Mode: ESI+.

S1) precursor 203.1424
(159.1167,100) C12H15+ loss of C2H4O; (119.0855,55) C9H11+ loss of C5H8O;
(203.1428,37) C14H19O+ precursor; (163.0178,16);
(181.0285,8); (121.9578,6);
(185.1323,6) C14H17+ loss of H2O; (145.0074,6);
(161.0293,5); (157.1012,3)
Annotation?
Ion formula C14H19O+; adduct and structure open. Confidence 0.99. Elutes at 3.6 min.

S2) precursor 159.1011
(97.0647,100) C6H9O+ loss of C2H6O2; (141.0909,65) C8H13O2+ loss of H2O;
(104.0361,48); (113.0414,33);
(127.0522,18); (117.9595,13);
(116.0461,11); (123.0804,10) C8H11O+ loss of 2 H2O;
(95.0855,9) C7H11+ loss of CH2O2 + H2O; (125.0026,7)
Identity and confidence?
C8H15O3+; most likely C8H14O3 as [M+H]+. No structure assigned. Confidence 0.93. Elutes at 3.6 min.

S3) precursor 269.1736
(107.0854,100) C8H11+; (233.1530,94) C15H21O2+ loss of 2 H2O;
(187.1482,82) C14H19+ loss of CH6O4; (95.0856,71) C7H11+;
(177.0070,55); (109.1010,53) C8H13+;
(81.0698,50) C6H9+; (145.1012,47) C11H13+;
(125.0964,45) C8H13O+; (177.0906,44)
Best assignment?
Ion formula C15H25O4+; adduct and structure open. Confidence 0.99. Elutes at 3.8 min.

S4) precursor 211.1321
(133.1011,100) C10H13+ loss of C2H6O3; (151.1117,77) C10H15O+ (piece *C1CCC(=O)C1CC=CCC);
(193.1221,35) C12H17O2+ loss of H2O; (155.0701,26) C8H11O3+ (piece *CC1C(=O)CCC1CC(=O)O);
(147.1167,25) C11H15+ loss of CH2O2 + H2O; (211.1294,19);
(175.1116,13) C12H15O+ loss of 2 H2O; (169.9898,12);
(146.9736,11); (69.0700,11) C5H9+ (piece *CC=CCC)
What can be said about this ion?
Putatively Jasmonic acid (C12H18O3, [M+H]+): O=C1CCC(CC(=O)O)C1CC=CCC. Belongs to Lipids and lipid-like molecules / Fatty Acyls. Elutes at 3.5 min.

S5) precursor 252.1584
(252.1592,100) C14H22NO3+ precursor; (234.1485,57) C14H20NO2+ loss of H2O;
(206.1537,25) C13H20NO+ loss of CH2O2; (104.1066,2);
(86.0963,2)
Annotation?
C14H22NO3+; most likely C14H21NO3 as [M+H]+. No structure assigned. Confidence 0.92. Elutes at 3.6 min.
Structure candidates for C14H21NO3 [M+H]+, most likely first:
CC(C)CC(NCCc1ccc(O)cc1)C(=O)O 0.10
8-(5-hydroxy-6-methyl-2-pyridinyl)octanoic acid, Cc1nc(CCCCCCCC(=O)O)ccc1O 0.06
2-[(2-hydroxy-2-phenylethyl)amino]-4-methylpentanoic acid, CC(C)CC(NCC(O)c1ccccc1)C(=O)O 0.05
other 0.79

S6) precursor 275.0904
(229.0856,100) C14H13O3+ loss of CH2O2; (135.0439,27) C8H7O2+;
(119.0492,15) C8H7O+; (211.0751,10) C14H11O2+ loss of CH2O2 + H2O;
(107.0490,7) C7H7O+; (183.0802,5) C13H11O+ loss of C2H4O4
Which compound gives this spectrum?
C15H15O5+; most likely C15H14O5 as [M+H]+. No structure assigned. Likely class: Stilbenes. Confidence 0.97. Elutes at 3.6 min.

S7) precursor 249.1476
(231.1372,100) C15H19O2+ loss of H2O; (249.1452,97);
(203.1428,82) C14H19O+ loss of CH2O2; (189.1270,57) C13H17O+ loss of C2H4O2;
(185.1320,51) C14H17+ loss of CH2O2 + H2O; (133.1011,42) C10H13+;
(107.0856,39) C8H11+; (119.0856,38) C9H11+;
(159.1168,34) C12H15+ loss of C3H6O3; (135.0440,28)
Which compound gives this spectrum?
[M+H]+ of C15H20O3. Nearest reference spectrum Terrecyclic Acid, C=C1C(=O)CC2C3CCC(C(=O)O)C12CC3(C)C; the fit is partial, so an isomer is as likely. Could also be Haageanolide (C=C1C(=O)OC2C=C(C)CCC=C(C)C(O)CC12). Elutes at 3.6 min.

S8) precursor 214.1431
(126.0912,100) C7H12NO+ loss of C4H8O2; (149.9403,26);
(83.0855,25) C6H11+; (196.1330,19) C11H18NO2+ loss of H2O;
(131.9297,16); (149.0120,12);
(55.0545,10) C4H7+; (214.1435,9) C11H20NO3+ precursor;
(131.0016,5); (172.9564,3)
What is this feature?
Ion formula C11H20NO3+; adduct and structure open. Confidence 1.00. Elutes at 3.6 min.

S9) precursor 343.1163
(297.1117,100) C18H17O4+ loss of CH2O2; (279.1012,59) C18H15O3+ loss of CH2O2 + H2O;
(237.0907,36) C16H13O2+; (251.1068,4)
Which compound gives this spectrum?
Ion formula C19H19O6+; adduct and structure open. Confidence 1.00. Elutes at 3.5 min.

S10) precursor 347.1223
(329.1126,100) C17H17N2O5+ loss of H2O; (347.1229,37) C17H19N2O6+ precursor;
(311.1022,31) C17H15N2O4+ loss of 2 H2O; (301.1176,6) C16H17N2O4+ loss of CH2O2;
(283.1057,6); (287.1033,5) C15H15N2O4+ loss of C2H4O2;
(273.0863,4); (269.0916,3);
(319.1295,3)
Which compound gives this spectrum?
C17H19N2O6+; most likely C17H18N2O6 as [M+H]+. No structure assigned. Confidence 0.88. Elutes at 3.5 min.
Structure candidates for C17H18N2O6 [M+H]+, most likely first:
O=Cc1cc(CCC(=O)O)c(Cc2[nH]c(C=O)cc2CCC(=O)O)[nH]1 0.21
other 0.79

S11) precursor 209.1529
(163.1480,100) C12H19+ loss of CH2O2; (107.0854,60) C8H11+;
(135.0231,54); (173.0388,34);
(84.9596,34); (121.1011,30) C9H13+ loss of C4H8O2;
(209.1532,26) C13H21O2+ precursor; (93.0699,21) C7H9+;
(139.0753,19) C8H11O2+ loss of C5H10; (153.0337,18)
Best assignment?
Ion formula C13H21O2+; adduct and structure open. Confidence 1.00. Elutes at 3.6 min.

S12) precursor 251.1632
(233.1534,100) C15H21O2+ loss of H2O; (187.1480,96) C14H19+ loss of CH2O2 + H2O;
(109.1011,46) C8H13+; (177.0909,45) C11H13O2+ loss of C4H10O;
(251.1637,39) C15H23O3+ precursor; (205.1585,37) C14H21O+ loss of CH2O2;
(145.1012,35) C11H13+; (215.1428,29) C15H19O+ loss of 2 H2O;
(131.0855,28) C10H11+; (133.1010,27) C10H13+
Identity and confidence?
Ion formula C15H23O3+; adduct and structure open. Likely class: Prenol lipids. Confidence 1.00. Elutes at 3.8 min.

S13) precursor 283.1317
(265.1220,100) C18H17O2+ loss of H2O; (211.0752,73) C14H11O2+ loss of C4H8O;
(247.1114,33) C18H15O+ loss of 2 H2O; (239.1065,30) C16H15O2+ loss of C2H4O;
(213.0910,23) C14H13O2+ loss of C4H6O; (199.0755,23) C13H11O2+ loss of C5H8O;
(237.1273,22) C17H17O+ loss of CH2O2; (237.0908,19) C16H13O2+ loss of C2H6O;
(195.0809,18) C14H11O+ loss of C4H8O2; (209.0976,12)
What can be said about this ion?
Ion formula C18H19O3+; adduct and structure open. Confidence 1.00. Elutes at 3.5 min.

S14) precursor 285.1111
(199.0751,100) C13H11O2+ loss of C4H6O2; (267.1012,82) C17H15O3+ loss of H2O;
(121.0647,34) C8H9O+; (147.0803,30) C10H11O+;
(249.0906,25) C17H13O2+ loss of 2 H2O; (239.1062,25) C16H15O2+ loss of CH2O2;
(107.0491,19) C7H7O+; (145.0647,13) C10H9O+;
(121.0284,7) C7H5O2+; (173.0596,6) C11H9O2+
Identity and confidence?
C17H17O4+; most likely C17H16O4 as [M+H]+. No structure assigned. Confidence 0.96. Elutes at 3.7 min.

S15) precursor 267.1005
(107.0491,100) C7H7O+; (221.0960,50) C16H13O+ loss of CH2O2;
(267.0986,40) C17H15O3+ precursor; (249.0908,35) C17H13O2+ loss of H2O;
(145.0646,28) C10H9O+; (134.1174,20);
(147.0441,16) C9H7O2+; (225.0909,16) C15H13O2+ loss of C2H2O;
(173.0596,12) C11H9O2+ loss of C6H6O; (116.1070,11)
What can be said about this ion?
Ion formula C17H15O3+; adduct and structure open. Confidence 1.00. Elutes at 3.7 min.

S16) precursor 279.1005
(261.0907,100) C18H13O2+ loss of H2O; (135.0440,42) C8H7O2+;
(149.0232,40) C8H5O3+; (107.0490,29) C7H7O+;
(251.1065,24) C17H15O2+ loss of CO; (147.0440,14) C9H7O2+;
(159.1170,13); (131.0491,11) C9H7O+;
(233.0953,9) C17H13O+ loss of CH2O2; (133.0648,8) C9H9O+
Which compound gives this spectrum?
Ion formula C18H15O3+; adduct and structure open. Confidence 1.00. Elutes at 3.7 min.

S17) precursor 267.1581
(145.1011,100) C11H13+; (163.1116,73) C11H15O+;
(187.1477,66) C14H19+ loss of CH4O4; (203.1428,60) C14H19O+ loss of CH2O2 + H2O;
(205.1586,54) C14H21O+ loss of CH2O3; (105.0698,51) C8H9+;
(113.0960,47) C7H13O+; (267.1561,42) C15H23O4+ precursor;
(231.1375,40) C15H19O2+ loss of 2 H2O; (159.1166,39) C12H15+
Which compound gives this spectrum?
Ion formula C15H23O4+; adduct and structure open. Confidence 1.00. Elutes at 3.6 min.

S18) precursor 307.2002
(289.1905,100) C17H25N2O2+ loss of H2O; (140.1069,41) C8H14NO+;
(116.1069,25) C6H14NO+; (98.0964,23) C6H12N+;
(175.1443,19) C8H19N2O2+; (158.1174,16) C8H16NO2+;
(81.0699,15) C6H9+; (157.1336,14) C8H17N2O+;
(230.1535,11) C15H20NO+ loss of C2H7NO2; (95.0854,5) C7H11+
Best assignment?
C17H27N2O3+; most likely C17H26N2O3 as [M+H]+. No structure assigned. Confidence 0.90. Elutes at 3.7 min.
Structure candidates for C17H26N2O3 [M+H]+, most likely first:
CC(=O)NCCCCC(CO)NC(=O)CCc1ccccc1 (in silico) 0.14
other 0.86

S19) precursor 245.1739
(163.1480,100) C12H19+ loss of CH6O4; (209.1533,50) C13H21O2+ loss of 2 H2O;
(191.1428,26) C13H19O+ loss of 3 H2O; (107.0855,22) C8H11+;
(153.0910,21); (227.1637,15) C13H23O3+ loss of H2O;
(149.0121,14); (121.1008,10) C9H13+;
(83.0854,10) C6H11+; (109.1009,10) C8H13+
What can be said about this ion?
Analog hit: 3-hydroxylauric acid | CCCCCCCCCC(O)CC(=O)O | [M+H]+ | delta +27.9949 | +CO. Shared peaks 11, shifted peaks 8. Ion C13H25O4+, neutral C13H24O4. The link is tentative. Elutes at 3.7 min.

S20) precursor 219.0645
(219.0648,100) C12H11O4+ precursor; (201.0544,98) C12H9O3+ loss of H2O;
(149.0121,42); (177.0070,27);
(155.0294,17); (149.0597,15) C9H9O2+ loss of C3H2O2;
(131.0016,15); (191.0701,13) C11H11O3+ loss of CO;
(81.0004,12); (173.0595,11) C11H9O2+ loss of CH2O2
Identity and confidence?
Ion formula C12H11O4+; adduct and structure open. Confidence 0.98. Elutes at 3.5 min.
Structure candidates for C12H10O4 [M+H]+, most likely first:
CC(=O)c1c(O)ccc2c(C)cc(=O)oc12 0.10
other 0.90

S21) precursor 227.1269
(153.0908,100) C9H13O2+ loss of C3H6O2; (227.1273,45) C12H19O4+ precursor;
(125.0960,19) C8H13O+; (189.1119,10) C9H17O4+ loss of C3H2;
(97.1011,9) C7H13+; (150.0912,9);
(135.0803,8) C9H11O+ loss of C3H8O3; (107.0854,5) C8H11+;
(67.0544,4); (137.0959,3)
Annotation?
Ion formula C12H19O4+; adduct and structure open. Confidence 0.99. Elutes at 3.7 min.

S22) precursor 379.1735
(287.1638,100) C18H23O3+ loss of C2H4O4; (259.1690,41) C17H23O2+;
(333.1693,30) C19H25O5+ loss of CH2O2; (215.1793,28) C16H23+;
(305.1742,28) C18H25O4+ loss of C2H2O3; (261.1849,17) C17H25O2+;
(241.1586,12) C17H21O+; (167.1065,10) C10H15O2+;
(213.1641,8) C16H21+; (121.1011,8) C9H13+
Best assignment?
C20H27O7+; most likely C20H26O7 as [M+H]+. No structure assigned. Confidence 0.86. Elutes at 3.8 min.
Structure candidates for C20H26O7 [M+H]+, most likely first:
gibberellin A17, C=C1CC23CC1(O)CCC2C1(C(=O)O)CCCC(C)(C(=O)O)C1C3C(=O)O 0.08
Viburspiran, CCCCCC1C2C(=O)OC(=O)C23CCC12C(=O)OC(=O)C2CC(C)C3O 0.08
other 0.84

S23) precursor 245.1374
(125.0960,100) C8H13O+; (189.1119,61) C9H17O4+ loss of C3H4O;
(97.1011,60) C7H13+; (245.1378,30) C12H21O5+ precursor;
(107.0855,16) C8H11+; (83.0855,15) C6H11+;
(171.1015,14) C9H15O3+ loss of C3H6O2; (227.1274,12);
(57.0338,10) C3H5O+; (135.0802,9) C9H11O+
Which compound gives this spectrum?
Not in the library, but it fragments like Diethyl 2-methyl-3-oxosuccinate (CCOC(=O)C(=O)C(C)C(=O)OCC) offset by +42.0470 = +C3H6. (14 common, 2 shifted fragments) So [M+H]+ of C12H20O5. The link is tentative. Elutes at 3.7 min.

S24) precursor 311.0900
(247.0751,100) C17H11O2+ loss of CH2O2 + H2O; (311.0910,66) C18H15O5+ precursor;
(265.0856,44) C17H13O3+ loss of CH2O2; (107.0491,26) C7H7O+;
(293.0807,16) C18H13O4+ loss of H2O; (249.0907,15) C17H13O2+ loss of CH2O3;
(221.0961,14) C16H13O+ loss of C2H2O4; (269.0802,11) C16H13O4+ loss of C2H2O;
(237.0906,10) C16H13O2+ loss of C2H2O3; (211.0749,9) C14H11O2+
Which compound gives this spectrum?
Ion formula C18H15O5+; adduct and structure open. Confidence 1.00. Elutes at 3.7 min.

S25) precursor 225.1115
(119.0855,100) C9H11+; (161.0960,52) C11H13O+ loss of CH2O2 + H2O;
(179.1065,52) C11H15O2+ loss of CH2O2; (165.0907,38) C10H13O2+ loss of C2H4O2;
(133.1012,30) C10H13+ loss of C2H4O4; (137.0961,29) C9H13O+ loss of C3H4O3;
(225.1095,29) C12H17O4+ precursor; (165.0545,26) C9H9O3+ loss of C3H8O;
(113.9637,17); (159.9690,16)
Which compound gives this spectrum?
Ion formula C12H17O4+; adduct and structure open. Confidence 1.00. Elutes at 3.4 min.

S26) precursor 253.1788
(109.1011,100) C8H13+; (235.1079,26);
(101.0596,11) C5H9O2+; (101.0232,10) C4H5O3+;
(81.0699,8) C6H9+; (235.1688,8) C15H23O2+ loss of H2O;
(69.0336,8) C4H5O+; (253.1778,7) C15H25O3+ precursor;
(67.0544,7) C5H7+; (175.1483,7) C13H19+ loss of C2H6O3
Identity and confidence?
Ion formula C15H25O3+; adduct and structure open. Confidence 1.00. Elutes at 3.5 min.

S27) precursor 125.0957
(125.0960,100) C8H13O+ precursor; (55.0546,54) C4H7+ loss of C4H6O;
(111.0440,40); (97.1011,32) C7H13+ loss of CO;
(81.0698,31) C6H9+ loss of C2H4O; (107.0855,24) C8H11+ loss of H2O;
(79.0542,22) C6H7+ loss of C2H6O; (65.0388,17) C5H5+ loss of C3H8O;
(69.0700,14) C5H9+ loss of C3H4O; (67.0543,14) C5H7+ loss of C3H6O
Annotation?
Ion formula C8H13O+; adduct and structure open. Confidence 1.00. Elutes at 3.6 min.

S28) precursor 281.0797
(263.0699,100) C17H11O3+ loss of H2O; (237.0908,87) C16H13O2+ loss of CO2;
(219.0802,84) C16H11O+ loss of CH2O3; (217.0494,45) C12H9O4+ loss of C5H4;
(144.0568,18) C10H8O+•; (209.0961,16) C15H13O+ loss of C2O3;
(199.0390,13) C12H7O3+ loss of C5H6O; (191.0855,12) C15H11+ loss of C2H2O4;
(143.0493,11) C10H7O+; (84.9597,7)
Identity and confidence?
Ion formula C17H13O4+; adduct and structure open. Likely class: Naphthalenes. Confidence 1.00. Elutes at 3.8 min.

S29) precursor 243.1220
(179.1064,100) C11H15O2+ loss of CH2O2 + H2O; (161.0960,63) C11H13O+ loss of CH6O4;
(207.1015,57) C12H15O3+ loss of 2 H2O; (119.0856,48) C9H11+;
(165.0909,44) C10H13O2+ loss of C2H6O3; (189.0907,40) C12H13O2+ loss of 3 H2O;
(243.1205,37) C12H19O5+ precursor; (225.0911,18);
(133.1012,18) C10H13+; (181.0859,17) C10H13O3+ loss of C2H6O2
Identity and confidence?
C12H19O5+; most likely C12H18O5 as [M+H]+. No structure assigned. Confidence 0.91. Elutes at 3.4 min.

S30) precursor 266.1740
(134.1174,100) C6H16NO2+; (248.1641,64) C15H22NO2+ loss of H2O;
(116.1069,49) C6H14NO+; (81.0698,36) C6H9+;
(105.0698,29) C8H9+; (99.0803,25) C6H11O+;
(266.1744,11) C15H24NO3+ precursor; (98.0963,7) C6H12N+;
(133.0643,4) C9H9O+; (230.1534,3)
Which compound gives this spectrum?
Ion formula C15H24NO3+; adduct and structure open. Confidence 1.00. Elutes at 3.7 min.

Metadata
Species named by the depositors: Mammalia
Mass spectrometer: Q Exactive
Method: LC-MS/MS, Q Exactive, DDA
Study: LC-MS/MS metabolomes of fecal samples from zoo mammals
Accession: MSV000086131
